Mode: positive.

{"Id": 1, "Z": "1+", "PrecursorMz": 452.3117, "peaks": [[452.3118,99,"precursor"],[441.2944,3],[406.3049,24,"C23H40N3O3+"],[156.0766,42,"C6H10N3O2+"],[112.0863,4],[110.0713,100,"C5H8N3+"],[95.0606,15,"C5H7N2+"],[83.0603,5,"C4H7N2+"]]}
-> C24H42N3O5+; most likely C24H41N3O5 as [M+H]+. No structure assigned. Observed at 4.0 min.
Chance of each structure for C24H41N3O5 [M+H]+: O=C(O)CCCCCCCCCCCCCCCCC(=O)NC(Cc1cnc[nH]1)C(=O)O (in silico) 0.09; O=C(CCCCCCCC1OC1CCCCCCCCO)NC(Cc1cnc[nH]1)C(=O)O (in silico) 0.05; something else 0.86

{"Id": 2, "Z": "1+", "PrecursorMz": 347.2216, "peaks": [[347.2209,100,"precursor"],[329.2108,9,"C21H29O3+"],[287.1982,6],[269.1899,21,"C19H25O+"],[251.1820,6],[107.0857,5,"C8H11+"],[99.0147,5],[85.0649,71,"C5H9O+"],[80.9480,6],[53.9874,4]]}
-> C21H31O4+; most likely C21H30O4 as [M+H]+. No structure assigned. Observed at 4.3 min.
Chance of each structure for C21H30O4 [M+H]+: CC(=O)C1CCC2C3=CC(=O)C4CC(O)C(O)CC4(C)C3CCC12C 0.06; CC(=O)C1CCC2C3C(=O)C=C4CC(O)CCC4(C)C3C(O)CC12C 0.06; 6beta,11alpha-Dihydroxyprogesterone, CC(=O)C1CCC2C3CC(O)C4=CC(=O)CCC4(C)C3C(O)CC12C 0.06; CC(=O)C1CCC2C3CC(O)C4=CC(=O)CCC4(C)C3(O)CCC12C 0.06; CC(=O)C1CCC2C3CC(O)C4=CC(=O)CC(O)C4(C)C3CCC12C 0.03; something else 0.73

{"Id": 3, "Z": "1+", "PrecursorMz": 149.0232, "peaks": [[149.0233,100,"precursor"],[121.1013,2],[121.0284,25,"C7H5O2+"],[107.0851,3],[93.0700,9],[93.0332,3,"C6H5O+"],[79.0545,2],[65.0388,3,"C5H5+"]]}
-> Composition C8H5O3+; not identified further. Observed at 5.0 min.

{"Id": 4, "Z": "1+", "PrecursorMz": 151.0753, "peaks": [[151.0753,100,"precursor"],[128.0189,5],[123.0804,39,"C8H11O+"],[123.0442,4,"C7H7O2+"],[105.0697,7,"C8H9+"],[99.0317,3],[95.0855,23,"C7H11+"],[83.1139,3],[67.0545,8,"C5H7+"],[61.9135,3]]}
-> Composition C9H11O2+; not identified further. Observed at 4.3 min.

{"Id": 5, "Z": "1+", "PrecursorMz": 249.1483, "peaks": [[249.1480,36,"precursor"],[231.1381,100,"C15H19O2+"],[185.1319,40,"C14H17+"],[145.1008,14,"C11H13+"],[109.1014,7,"C8H13+"],[91.0542,9,"C7H7+"],[69.0701,8,"C5H9+"],[66.0447,7],[62.0316,6],[61.9490,6],[55.0235,6]]}
-> C15H21O3+; most likely C15H20O3 as [M+H]+. No structure assigned. Observed at 4.6 min.

{"Id": 6, "Z": "1+", "PrecursorMz": 255.2102, "peaks": [[255.2101,100,"precursor"],[250.9395,3],[227.1794,3,"C17H23+"],[213.1643,6,"C16H21+"],[200.1523,3],[199.1487,15,"C15H19+"],[185.1328,11,"C14H17+"],[173.1326,4,"C13H17+"],[171.1176,6,"C13H15+"],[161.1335,3],[159.1173,12,"C12H15+"],[157.1019,5,"C12H13+"],[147.1170,3,"C11H15+"],[145.1013,10,"C11H13+"],[133.1011,6,"C10H13+"],[131.0852,3,"C10H11+"],[121.1015,6,"C9H13+"],[119.0854,3,"C9H11+"],[109.1013,6,"C8H13+"],[95.0858,4,"C7H11+"],[81.0701,6,"C6H9+"],[67.0546,3,"C5H7+"]]}
-> Composition C19H27+; not identified further. Observed at 5.1 min.

{"Id": 7, "Z": "1+", "PrecursorMz": 307.2011, "peaks": [[307.2004,8,"precursor"],[247.1803,19,"C15H23N2O+"],[183.1210,6],[182.1175,100,"C10H16NO2+"],[164.1070,11,"C10H14NO+"],[126.0912,8,"C7H12NO+"],[122.0963,40,"C8H12N+"],[83.0856,6,"C6H11+"],[55.0546,3]]}
-> Ion formula probably C17H27N2O3+. Observed at 4.1 min.

{"Id": 8, "Z": "1+", "PrecursorMz": 275.2000, "peaks": [[275.1995,100,"precursor"],[265.1783,5],[257.1899,8,"C18H25O+"],[177.1258,5],[175.1113,6,"C12H15O+"],[157.1008,7,"C12H13+"],[147.1164,27,"C11H15+"],[145.1013,9,"C11H13+"],[133.1010,22,"C10H13+"],[129.0456,5],[121.1008,9,"C9H13+"],[119.0855,19,"C9H11+"],[107.0855,7,"C8H11+"],[107.0494,6,"C7H7O+"],[105.0696,22,"C8H9+"],[95.0856,9,"C7H11+"],[93.0694,7,"C7H9+"],[91.0542,22,"C7H7+"],[81.0699,19,"C6H9+"],[79.0544,11,"C6H7+"],[69.0702,6,"C5H9+"],[67.0544,7,"C5H7+"]]}
-> Composition C18H27O2+; not identified further. Observed at 4.3 min.

{"Id": 9, "Z": "1+", "PrecursorMz": 255.2106, "peaks": [[255.2104,100,"precursor"],[250.9379,2],[232.9276,6],[227.1793,2,"C17H23+"],[199.1476,8,"C15H19+"],[187.1488,2,"C14H19+"],[173.1320,8,"C13H17+"],[161.1321,4,"C12H17+"],[159.1164,14,"C12H15+"],[147.1165,8,"C11H15+"],[145.1006,10,"C11H13+"],[133.1013,4,"C10H13+"],[121.1015,3,"C9H13+"],[107.0858,2,"C8H11+"],[105.0696,2,"C8H9+"],[95.0853,4,"C7H11+"],[93.0698,3,"C7H9+"],[81.0698,3,"C6H9+"]]}
-> Composition C19H27+; not identified further. Observed at 4.0 min.

{"Id": 10, "Z": "1+", "PrecursorMz": 149.1324, "peaks": [[149.1324,100,"precursor"],[121.1008,26,"C9H13+"],[121.0292,3],[107.0854,59,"C8H11+"],[105.0695,3],[95.0852,3],[94.0730,3],[93.0698,84,"C7H9+"],[91.0543,5,"C7H7+"],[86.0057,2],[81.0700,27,"C6H9+"],[79.0544,21,"C6H7+"],[69.0702,5,"C5H9+"],[67.0544,4,"C5H7+"],[55.0546,2]]}
-> Composition C11H17+; not identified further. Observed at 4.9 min.

{"Id": 11, "Z": "1+", "PrecursorMz": 149.1324, "peaks": [[149.1324,100,"precursor"],[121.1011,31,"C9H13+"],[121.0648,7],[121.0284,7],[107.0853,58,"C8H11+"],[94.0727,4],[93.0698,81,"C7H9+"],[93.0337,3],[91.0542,13,"C7H7+"],[81.0700,37,"C6H9+"],[79.0543,17,"C6H7+"],[71.9374,3],[69.0700,7,"C5H9+"],[69.0370,3],[67.0543,5,"C5H7+"],[55.0546,4,"C4H7+"]]}
-> Composition C11H17+; not identified further. Observed at 4.4 min.

{"Id": 12, "Z": "1+", "PrecursorMz": 365.2774, "peaks": [[365.2775,100,"precursor"],[307.2710,69,"C17H36N2NaO+"],[262.2136,49,"C15H29NNaO+"],[240.2322,28,"C15H30NO+"],[126.0525,65,"C4H9NNaO2+"]]}
-> [M+Na]+ of C19H38N2O3: Lauramidopropyl betaine, CCCCCCCCCCCC(=O)NCCC[N+](C)(C)CC(=O)[O-], or an isomer much like it. Observed at 4.9 min.
Chance of each structure for C19H38N2O3 [M+Na]+: Lauramidopropyl betaine, CCCCCCCCCCCC(=O)NCCC[N+](C)(C)CC(=O)[O-] 0.94; something else 0.06

{"Id": 13, "Z": "1+", "PrecursorMz": 464.3190, "peaks": [[416.3148,5,"C26H42NO3+"],[346.8104,4],[178.0749,4],[175.1125,4],[130.0323,4,"C5H8NOS+"],[126.0215,19,"C2H8NO3S+"],[92.0528,27,"C3H10NS+"],[75.0265,100,"C3H7S+"]]}
-> C27H46NO3S+; most likely C27H45NO3S as [M+H]+. No structure assigned. Observed at 4.7 min.
Chance of each structure for C27H45NO3S [M+H]+: CSCCNC(=O)CCC(C)C1CCC2C3C(=O)CC4CC(O)CCC4(C)C3CCC12C (in silico) 0.17; something else 0.83

{"Id": 14, "Z": "1+", "PrecursorMz": 289.2157, "peaks": [[289.2155,100,"precursor"],[271.2055,7,"C19H27O+"],[245.1892,2],[229.1954,2],[227.1792,2],[220.9343,2],[187.1481,5,"C14H19+"],[147.1168,3,"C11H15+"],[145.1014,4,"C11H13+"],[133.1013,2],[121.1010,2],[119.0855,5,"C9H11+"],[109.1009,3,"C8H13+"],[107.0854,2],[105.0700,2],[97.0647,53,"C6H9O+"],[95.0857,4,"C7H11+"],[90.9765,8],[85.0647,11,"C5H9O+"],[81.0700,4,"C6H9+"],[71.0495,8,"C4H7O+"],[55.0183,3,"C3H3O+"]]}
-> Composition C19H29O2+; not identified further. Observed at 4.1 min.

{"Id": 15, "Z": "1+", "PrecursorMz": 175.1479, "peaks": [[175.1478,100,"precursor"],[151.9385,7],[147.1167,16,"C11H15+"],[135.0440,5],[133.1014,34,"C10H13+"],[119.0852,31,"C9H11+"],[105.0698,20,"C8H9+"],[95.0855,6,"C7H11+"],[93.0698,7,"C7H9+"],[92.9496,4],[91.0545,9,"C7H7+"],[81.0701,15,"C6H9+"],[61.9214,4]]}
-> Composition C13H19+; not identified further. Observed at 4.7 min.

{"Id": 16, "Z": "1+", "PrecursorMz": 247.1687, "peaks": [[247.1692,100,"precursor"],[229.1588,15,"C16H21O+"],[211.1483,31,"C16H19+"],[201.1635,14,"C15H21+"],[187.1477,67,"C14H19+"],[185.1331,14,"C14H17+"],[169.1011,15,"C13H13+"],[159.1171,27,"C12H15+"],[147.1166,39,"C11H15+"],[145.1009,14,"C11H13+"],[133.1013,26,"C10H13+"],[131.0853,10,"C10H11+"],[124.0869,8],[121.1008,10,"C9H13+"],[119.0855,43,"C9H11+"],[107.0852,10,"C8H11+"],[105.0700,51,"C8H9+"],[101.0596,15,"C5H9O2+"],[95.0855,15,"C7H11+"],[83.0493,9,"C5H7O+"],[81.0700,15,"C6H9+"],[55.0547,10,"C4H7+"]]}
-> Composition C16H23O2+; not identified further. Observed at 5.1 min.

{"Id": 17, "Z": "1+", "PrecursorMz": 279.2314, "peaks": [[279.2320,83,"precursor"],[261.2208,9,"C18H29O+"],[243.2121,7],[173.1329,9],[149.1326,9,"C11H17+"],[147.1168,7,"C11H15+"],[137.1323,12,"C10H17+"],[133.1012,8,"C10H13+"],[123.1172,29,"C9H15+"],[121.1012,12,"C9H13+"],[113.0962,24,"C7H13O+"],[109.1008,43,"C8H13+"],[107.0859,14,"C8H11+"],[96.0888,8],[95.0856,82,"C7H11+"],[93.0703,13,"C7H9+"],[85.1014,11,"C6H13+"],[81.0700,100,"C6H9+"],[80.9479,47],[69.0702,9,"C5H9+"],[67.0545,73,"C5H7+"],[57.0705,8,"C4H9+"]]}
-> Composition C18H31O2+; not identified further. Observed at 4.6 min.

{"Id": 18, "Z": "1+", "PrecursorMz": 267.2104, "peaks": [[267.2104,100,"precursor"],[225.1635,8,"C17H21+"],[216.0483,5],[213.1629,7,"C16H21+"],[211.1477,32,"C16H19+"],[197.1321,22,"C15H17+"],[183.1171,5,"C14H15+"],[171.1155,6],[169.1009,6,"C13H13+"],[155.0855,6,"C12H11+"],[141.0691,7,"C11H9+"],[132.1547,4],[96.0260,4],[75.9739,4],[74.8925,5],[57.0111,4]]}
-> Composition C20H27+; not identified further. Observed at 4.1 min.

{"Id": 19, "Z": "1+", "PrecursorMz": 313.2157, "peaks": [[313.2153,100,"precursor"],[295.2050,25,"C21H27O+"],[277.1926,5],[271.2055,10,"C19H27O+"],[257.1523,4,"C17H21O2+"],[253.1945,32,"C19H25+"],[211.1474,4,"C16H19+"],[197.1317,14,"C15H17+"],[185.1334,4,"C14H17+"],[183.1161,6,"C14H15+"],[173.1324,4,"C13H17+"],[169.1010,5,"C13H13+"],[159.1164,14,"C12H15+"],[157.1007,5,"C12H13+"],[147.1175,4,"C11H15+"],[143.0849,4,"C11H11+"],[119.0853,5,"C9H11+"],[109.1014,5,"C8H13+"],[107.0854,5,"C8H11+"],[105.0699,4,"C8H9+"],[95.0855,12,"C7H11+"],[85.0647,18,"C5H9O+"]]}
-> Composition C21H29O2+; not identified further. Observed at 4.0 min.

{"Id": 20, "Z": "1+", "PrecursorMz": 261.1481, "peaks": [[261.1479,59,"precursor"],[243.1375,100,"C16H19O2+"],[225.1272,11,"C16H17O+"],[215.1429,49,"C15H19O+"],[201.1281,7,"C14H17O+"],[199.1118,33,"C14H15O+"],[187.1117,8,"C13H15O+"],[183.1172,7,"C14H15+"],[173.1324,7,"C13H17+"],[173.0959,7,"C12H13O+"],[172.0453,6],[163.0751,8,"C10H11O2+"],[159.0801,11,"C11H11O+"],[155.0848,7,"C12H11+"],[147.0801,11,"C10H11O+"],[135.0798,8,"C9H11O+"],[133.1012,21,"C10H13+"],[129.8792,6],[101.0597,10,"C5H9O2+"],[99.0440,23,"C5H7O2+"],[84.0610,5],[71.0493,5,"C4H7O+"]]}
-> Composition C16H21O3+; not identified further. Observed at 4.3 min.

{"Id": 21, "Z": "1+", "PrecursorMz": 295.2051, "peaks": [[295.2050,100,"precursor"],[277.1933,11],[267.2099,15,"C20H27+"],[257.1542,5],[253.1947,13,"C19H25+"],[253.1585,3,"C18H21O+"],[251.1791,6,"C19H23+"],[239.1429,15,"C17H19O+"],[227.1429,7,"C16H19O+"],[225.1637,10,"C17H21+"],[225.1268,9,"C16H17O+"],[213.1277,21,"C15H17O+"],[211.1482,14,"C16H19+"],[207.1159,6,"C16H15+"],[197.1326,7,"C15H17+"],[173.1321,3,"C13H17+"],[171.1167,4,"C13H15+"],[169.1012,6,"C13H13+"],[155.0859,10,"C12H11+"],[141.0697,9,"C11H9+"],[85.0648,8,"C5H9O+"],[81.0700,3,"C6H9+"]]}
-> Composition C21H27O+; not identified further. Observed at 4.1 min.

{"Id": 22, "Z": "1+", "PrecursorMz": 158.1539, "peaks": [[158.1539,100,"precursor"],[131.0851,1],[103.0944,2],[102.0912,44,"C5H12NO+"],[57.0703,11,"C4H9+"]]}
-> C9H20NO+; most likely C9H19NO as [M+H]+. No structure assigned. Observed at 4.6 min.

{"Id": 23, "Z": "1+", "PrecursorMz": 317.2471, "peaks": [[317.2465,100,"precursor"],[299.2369,21,"C21H31O+"],[281.2263,8,"C21H29+"],[257.2265,20,"C19H29+"],[177.1639,9,"C13H21+"],[175.1487,17,"C13H19+"],[163.1485,15,"C12H19+"],[161.1328,19,"C12H17+"],[149.1322,43,"C11H17+"],[147.1167,22,"C11H15+"],[135.1169,29,"C10H15+"],[133.1009,18,"C10H13+"],[123.1167,18,"C9H15+"],[121.1012,30,"C9H13+"],[119.0854,8,"C9H11+"],[109.1012,31,"C8H13+"],[107.0854,34,"C8H11+"],[105.0698,7,"C8H9+"],[97.1012,9,"C7H13+"],[95.0855,37,"C7H11+"],[93.0699,10,"C7H9+"],[81.0700,21,"C6H9+"]]}
-> Composition C21H33O2+; not identified further. Observed at 4.9 min.

{"Id": 24, "Z": "1+", "PrecursorMz": 187.1479, "peaks": [[187.1478,100,"precursor"],[159.1165,13,"C12H15+"],[145.1009,41,"C11H13+"],[131.0856,23,"C10H11+"],[88.0215,37],[83.0859,5,"C6H11+"],[82.9078,6]]}
-> Composition C14H19+; not identified further. Observed at 4.6 min.

{"Id": 25, "Z": "1+", "PrecursorMz": 182.1174, "peaks": [[182.1177,43,"precursor"],[164.1065,13,"C10H14NO+"],[140.9511,7],[140.0680,4],[123.0997,3],[122.0963,100,"C8H12N+"],[118.9672,10],[95.8735,2],[79.0380,2],[55.0183,3]]}
-> C10H16NO2+; most likely C10H15NO2 as [M+H]+. No structure assigned. Observed at 4.1 min.

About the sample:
Source: Rattus norvegicus
Mass spectrometer: Q Exactive
Preparation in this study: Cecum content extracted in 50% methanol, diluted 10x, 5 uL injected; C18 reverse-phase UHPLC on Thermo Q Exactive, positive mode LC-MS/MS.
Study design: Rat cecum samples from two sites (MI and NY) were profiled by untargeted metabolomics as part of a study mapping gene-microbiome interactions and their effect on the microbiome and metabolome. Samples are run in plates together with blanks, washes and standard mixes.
Sample metadata: extract: 50% MeOH; method: C18 reverse phase, positive mode, Q Exactive; material: cecum; setting: site MI
Data set: CMI - SEED - Cecum Metabolomics
Tags: rat, cecum, SEED, CMI
Accession: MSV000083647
